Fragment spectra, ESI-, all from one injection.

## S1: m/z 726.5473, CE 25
(279.2337,56) [C18H31O2-]; (281.2495,100) [C18H33O2-]; (307.2655,37) [C20H35O2-]; (436.2860,5) [C21H43NO6P-]; (444.2935,4); (462.3029,6); (464.3239,5); (726.5455,23) [C41H77NO7P- (precursor)]
-> Likely formula C41H78NO7P ([M-H]-, ion C41H77NO7P-). Retention time: 732 s.

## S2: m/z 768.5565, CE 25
(96.9693,4) [H2O4P-]; (140.0111,5); (203.1384,5); (206.8013,4); (281.2502,20) [C18H33O2-]; (283.2660,34) [C18H35O2-]; (293.2494,13) [C19H33O2-]; (305.2495,100) [C20H33O2-]; (307.2657,6) [C20H35O2-]; (321.2806,6) [C21H37O2-]; (700.5375,6); (768.5602,20) [C43H79NO8P- (precursor)]
-> [M-H]- of PE 18:0_20:3, C43H80NO8P (rule-based lipid annotation). Chain lengths come from the fragments; sn-positions and double-bond positions are open. Retention time: 733 s.

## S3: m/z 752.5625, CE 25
(305.2497,100) [C20H33O2-]; (307.2660,4) [C20H35O2-]; (333.2816,15) [C22H37O2-]; (464.3173,11) [C23H47NO6P-]; (752.5632,17) [C43H79NO7P- (precursor)]
-> Composition C43H79NO7P-; not identified further. Likely class: Glycerophospholipids. Retention time: 736 s.

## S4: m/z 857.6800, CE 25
(78.9581,8); (168.0429,24) [C4H11NO4P-]; (281.2502,5) [C18H33O2-]; (307.2657,6) [C20H35O2-]; (797.6562,100) [C46H90N2O6P- (C2H4O2 lost)]; (798.6012,5)
-> Fragments are those of a sphingomyelin. Mass fits SM 42:2;O2, C47H93N2O6P, as [M+HCOO]-. Only the total of carbons and double bonds is known. Retention time: 732 s.

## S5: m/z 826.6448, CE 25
(85.0289,7) [C4H5O2-]; (89.0236,68); (101.0236,50); (113.0239,28) [C5H5O3-]; (119.0342,44); (131.0347,5) [C5H7O4-]; (143.0345,8) [C6H7O4-]; (159.0417,5); (161.0453,9) [C6H9O5-]; (179.0564,16) [C6H11O6-]; (281.2509,8); (339.3257,6); (364.3622,11); (376.4226,5); (618.5850,100) [C40H76NO3-]; (758.5806,6) [C42H80NO10- (C5H8 lost)]; (780.6387,98) [C46H86NO8- (CH2O2 lost)]
-> Composition C47H88NO10-; not identified further. Retention time: 735 s.

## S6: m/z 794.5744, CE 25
(255.2339,100) [C16H31O2-]; (256.2374,91); (257.2402,33); (281.1251,6); (281.2490,11) [C18H33O2-]; (283.2653,25) [C18H35O2-]; (287.2732,8); (303.2341,54) [C20H31O2-]; (305.2494,6) [C20H33O2-]; (311.2968,30) [C20H39O2-]; (319.2639,15); (331.2653,69) [C22H35O2-]; (333.2805,11) [C22H37O2-]; (420.8920,6); (680.5496,6); (733.5900,8); (734.6011,79); (794.5801,22) [C45H81NO8P- (precursor)]
-> Level 3: PE 40:4 | C45H82NO8P | [M-H]-. Sum composition; the individual chains are not resolved. Retention time: 736 s.

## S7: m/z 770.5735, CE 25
(140.0113,5) [C2H7NO4P-]; (196.0385,5) [C5H11NO5P-]; (253.2182,9) [C16H29O2-]; (255.2340,9) [C16H31O2-]; (281.2496,80) [C18H33O2-]; (283.2654,35) [C18H35O2-]; (307.2653,100) [C20H35O2-]; (309.2811,41) [C20H37O2-]; (335.2968,27) [C22H39O2-]; (480.3104,4) [C23H47NO7P-]; (770.5737,37) [C43H81NO8P- (precursor)]
-> Level 3: PE 38:2 | C43H82NO8P | [M-H]-. Retention time: 734 s.

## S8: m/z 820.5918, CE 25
(140.0113,5) [C2H7NO4P-]; (241.2183,6) [C15H29O2-]; (255.2339,31) [C16H31O2-]; (259.2437,7) [C19H31-]; (269.2493,16) [C17H33O2-]; (283.2650,9) [C18H35O2-]; (297.2809,11) [C19H37O2-]; (303.2339,100) [C20H31O2-]; (305.2499,25) [C20H33O2-]; (337.3128,44) [C22H41O2-]; (534.3585,8) [C27H53NO7P-]; (752.5618,9) [C43H79NO7P- (C4H4O lost)]; (760.5911,23); (820.5910,18) [C47H83NO8P- (precursor)]
-> Head-group and chain ions give phosphatidylethanolamine: PE 20:4_22:1, C47H84NO8P, [M-H]-. Retention time: 731 s.

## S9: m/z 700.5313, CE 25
(253.2180,10) [C16H29O2-]; (255.2335,19) [C16H31O2-]; (281.2496,100) [C18H33O2-]; (436.2893,7); (700.5311,18) [C39H75NO7P- (precursor)]
-> Likely formula C39H76NO7P ([M-H]-, ion C39H75NO7P-). Retention time: 732 s.

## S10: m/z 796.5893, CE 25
(140.0111,4); (279.2339,11) [C18H31O2-]; (281.2495,55) [C18H33O2-]; (307.2655,12) [C20H35O2-]; (309.2809,7) [C20H37O2-]; (335.2968,100) [C22H39O2-]; (478.2947,4) [C23H45NO7P-]; (796.5885,22) [C45H83NO8P- (precursor)]
-> phosphatidylethanolamine; PE 18:1_22:2; C45H84NO8P; [M-H]-. Double-bond positions are not determined. Retention time: 735 s.

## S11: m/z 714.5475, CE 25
(253.2183,11) [C16H29O2-]; (255.2339,5) [C16H31O2-]; (267.2345,58) [C17H31O2-]; (281.2496,100) [C18H33O2-]; (295.2652,25) [C19H35O2-]; (301.9005,6); (432.2887,4) [C22H43NO5P-]; (450.3002,6) [C22H45NO6P-]; (714.5460,32) [C40H77NO7P- (precursor)]
-> Likely formula C40H78NO7P ([M-H]-, ion C40H77NO7P-). Retention time: 740 s.

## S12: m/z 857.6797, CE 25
(78.9582,9); (168.0428,24) [C4H11NO4P-]; (797.6571,100) [C46H90N2O6P- (C2H4O2 lost)]
-> Lipid: SM 42:2;O2 (C47H93N2O6P, [M+HCOO]-). Retention time: 739 s.

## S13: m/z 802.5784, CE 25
(229.1967,6) [C17H25-]; (253.2177,8) [C16H29O2-]; (279.2346,4) [C18H31O2-]; (281.2493,17) [C18H33O2-]; (283.2435,46) [C21H31-]; (327.2344,100) [C22H31O2-]; (474.3378,9) [C25H49NO5P-]; (492.3484,28); (742.5594,7); (802.5801,31) [C47H81NO7P- (precursor)]
-> Likely formula C47H82NO7P ([M-H]-, ion C47H81NO7P-). Retention time: 734 s.

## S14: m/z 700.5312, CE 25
(253.2172,11) [C16H29O2-]; (255.2339,20) [C16H31O2-]; (281.2497,100) [C18H33O2-]; (436.2855,7) [C21H43NO6P-]; (700.5336,18) [C39H75NO7P- (precursor)]
-> Likely formula C39H76NO7P ([M-H]-, ion C39H75NO7P-). Retention time: 740 s.

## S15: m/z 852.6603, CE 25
(89.0235,62); (101.0237,48); (104.9533,6); (113.0235,28); (119.0343,40); (143.0346,9) [C6H7O4-]; (161.0451,7) [C6H9O5-]; (168.0428,6); (179.0559,13) [C6H11O6-]; (281.2502,10) [C18H33O2-]; (367.3842,7); (644.6017,100) [C42H78NO3-]; (644.7172,8); (806.6530,74) [C48H88NO8- (CH2O2 lost)]
-> Composition C49H90NO10-; not identified further. Likely class: Sphingolipids. Retention time: 737 s.

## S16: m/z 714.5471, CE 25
(253.2187,5) [C16H29O2-]; (267.2339,40) [C17H31O2-]; (281.2496,100) [C18H33O2-]; (295.2653,19) [C19H35O2-]; (432.2884,4); (450.3021,7); (714.5477,26) [C40H77NO7P- (precursor)]
-> Likely formula C40H78NO7P ([M-H]-, ion C40H77NO7P-). Retention time: 732 s.

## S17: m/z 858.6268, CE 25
(112.9849,20); (168.0429,12) [C4H11NO4P-]; (253.2185,5) [C16H29O2-]; (255.2339,7) [C16H31O2-]; (279.2346,7) [C18H31O2-]; (281.2495,67) [C18H33O2-]; (283.2656,28) [C18H35O2-]; (307.2654,100) [C20H35O2-]; (309.2808,27) [C20H37O2-]; (335.2967,10) [C22H39O2-]; (508.3435,4) [C25H51NO7P-]; (798.6169,68) [C46H87O8P-•]
-> Likely formula C46H88NO8P ([M+HCOO]-, ion C47H89NO10P-). Retention time: 733 s.

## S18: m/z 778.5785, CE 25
(331.2655,100) [C22H35O2-]; (333.2812,7) [C22H37O2-]; (464.3167,9) [C23H47NO6P-]; (778.5789,18) [C45H81NO7P- (precursor)]
-> Lipid PE O-40:5 (C45H82NO7P, [M-H]-); chains and positions are not fixed. Retention time: 733 s.

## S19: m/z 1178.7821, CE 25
(87.0080,11); (89.0236,77); (101.0236,61); (113.0237,34); (119.0346,26) [C4H7O4-]; (131.0354,12) [C5H7O4-]; (143.0349,46) [C6H7O4-]; (161.0448,75); (179.0562,75) [C6H11O6-]; (221.0666,49) [C8H13O7-]; (263.0782,22) [C10H15O8-]; (281.2418,8); (344.2622,10); (646.6163,25); (808.6721,31) [C48H90NO8-]; (970.7168,16) [C58H98O11-•]; (1132.7788,100) [C60H110NO18- (CH2O2 lost)]
-> Composition C61H112NO20-; not identified further. Retention time: 738 s.

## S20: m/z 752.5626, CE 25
(305.2496,100) [C20H33O2-]; (333.2811,21) [C22H37O2-]; (464.3161,9) [C23H47NO6P-]; (752.5629,18) [C43H79NO7P- (precursor)]
-> Likely formula C43H80NO7P ([M-H]-, ion C43H79NO7P-). Likely class: Glycerophospholipids. Retention time: 730 s.

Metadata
Sample origin: Homo sapiens
MS platform: ABI Sciex 6600 TripleTOF
Sample metadata: genotype: circLARP2 knockout; material: Cultured cells; strain: PLC/PRF/5 (PLC) hepatocellular carcinoma cell line; chromatography: HILIC; ACQUITY UPLC BEH Amide (100 x 2.1mm,1.7um)
Title: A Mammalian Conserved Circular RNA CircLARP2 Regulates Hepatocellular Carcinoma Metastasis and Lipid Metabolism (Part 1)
